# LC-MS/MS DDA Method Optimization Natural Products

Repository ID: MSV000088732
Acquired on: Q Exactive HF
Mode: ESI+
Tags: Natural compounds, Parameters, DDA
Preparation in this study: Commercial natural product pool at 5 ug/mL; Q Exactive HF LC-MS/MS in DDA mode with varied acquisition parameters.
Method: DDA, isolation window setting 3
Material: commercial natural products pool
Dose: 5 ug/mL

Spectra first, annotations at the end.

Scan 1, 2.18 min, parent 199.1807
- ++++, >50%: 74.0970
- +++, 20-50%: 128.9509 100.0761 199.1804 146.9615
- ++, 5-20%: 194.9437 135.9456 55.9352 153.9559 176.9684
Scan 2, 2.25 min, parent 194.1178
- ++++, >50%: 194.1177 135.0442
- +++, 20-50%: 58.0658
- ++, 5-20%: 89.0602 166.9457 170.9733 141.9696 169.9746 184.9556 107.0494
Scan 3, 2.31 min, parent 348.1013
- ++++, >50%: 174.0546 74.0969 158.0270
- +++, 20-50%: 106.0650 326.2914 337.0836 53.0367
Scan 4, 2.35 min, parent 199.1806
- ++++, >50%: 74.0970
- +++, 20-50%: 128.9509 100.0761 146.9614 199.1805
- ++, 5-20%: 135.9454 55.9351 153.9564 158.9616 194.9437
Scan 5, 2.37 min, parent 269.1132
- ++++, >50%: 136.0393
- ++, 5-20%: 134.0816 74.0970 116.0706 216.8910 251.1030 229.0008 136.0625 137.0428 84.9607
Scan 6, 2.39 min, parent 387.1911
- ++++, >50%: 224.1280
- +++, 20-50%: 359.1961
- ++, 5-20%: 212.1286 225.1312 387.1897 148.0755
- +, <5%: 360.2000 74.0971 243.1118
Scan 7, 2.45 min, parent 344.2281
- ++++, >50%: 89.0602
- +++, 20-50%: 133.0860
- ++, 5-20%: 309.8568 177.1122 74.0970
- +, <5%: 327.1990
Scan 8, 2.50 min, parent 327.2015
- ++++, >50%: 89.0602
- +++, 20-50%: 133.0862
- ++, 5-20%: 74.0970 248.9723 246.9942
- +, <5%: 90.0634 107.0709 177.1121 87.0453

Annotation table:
1 (199.1807): Likely formula C11H22N2O ([M+H]+, ion C11H23N2O+). Likely class: Organic carbonic acids and derivatives.
Ranked candidates for C11H22N2O [M+H]+: 0.45 3-cyclohexyl-1,1-diethylurea, CCN(CC)C(=O)NC1CCCCC1; 0.55 something else
Fragment ions: 199.1804 = C11H23N2O+ (precursor); 100.0761 = C5H10NO+ loss of C6H13N; 74.0970 = C4H12N+
2 (194.1178): Likely formula C11H15NO2 ([M+H]+, ion C11H16NO2+).
Ranked candidates for C11H15NO2 [M+H]+: 0.17 Butyl 4-aminobenzoate, CCCCOC(=O)c1ccc(N)cc1; 0.83 something else
Fragment ions: 194.1177 = C11H16NO2+ (precursor); 135.0442 = C8H7O2+ loss of C3H9N; 107.0494 = C7H7O+ loss of C4H9NO; 58.0658 = C3H8N+
3 (348.1013): Likely formula C16H17N3O4S ([M+H]+, ion C16H18N3O4S+). Likely class: Lactams.
Fragment ions: 174.0546 = C10H8NO2+; 158.0270 = C6H8NO2S+; 106.0650 = C7H8N+; 74.0969 = C4H12N+
4 (199.1806): Likely formula C11H22N2O ([M+H]+, ion C11H23N2O+).
Ranked candidates for C11H22N2O [M+H]+: 0.45 3-cyclohexyl-1,1-diethylurea, CCN(CC)C(=O)NC1CCCCC1; 0.55 something else
Fragment ions: 199.1805 = C11H23N2O+ (precursor); 100.0761 = C5H10NO+ loss of C6H13N; 74.0970 = C4H12N+
5 (269.1132): Likely formula C12H16N2O5 ([M+H]+, ion C12H17N2O5+).
Ranked candidates for C12H16N2O5 [M+H]+: 0.20 COC(=O)C(NC(=O)c1cccc(N)c1O)C(C)O (in silico); 0.80 something else
Fragment ions: 251.1030 = C12H15N2O4+ loss of H2O; 136.0393 = C7H6NO2+; 134.0816 = C5H12NO3+; 116.0706 = C5H10NO2+; 74.0970 = C4H12N+
6 (387.1911): Likely formula C21H26N2O5 ([M+H]+, ion C21H27N2O5+).
Fragment ions: 387.1897 = C21H27N2O5+ (precursor); 359.1961 = C20H27N2O4+ loss of CO; 224.1280 = C12H18NO3+; 212.1286 = C11H18NO3+; 148.0755 = C9H10NO+
7 (344.2281): Best structure, with high confidence: heptaethylene glycol, OCCOCCOCCOCCOCCOCCOCCO (C14H30O8, [M+NH4]+).
Ranked candidates for C14H30O8 [M+NH4]+: 0.94 heptaethylene glycol, OCCOCCOCCOCCOCCOCCOCCO; 0.06 something else
Fragment ions: 177.1122 = C8H17O4+; 133.0860 = C6H13O3+; 89.0602 = C4H9O2+
8 (327.2015): Best structure, with high confidence: heptaethylene glycol, OCCOCCOCCOCCOCCOCCOCCO (C14H30O8, [M+H]+).
Ranked candidates for C14H30O8 [M+H]+: 0.94 heptaethylene glycol, OCCOCCOCCOCCOCCOCCOCCO; 0.06 something else
Fragment ions: 133.0862 = C6H13O3+; 89.0602 = C4H9O2+
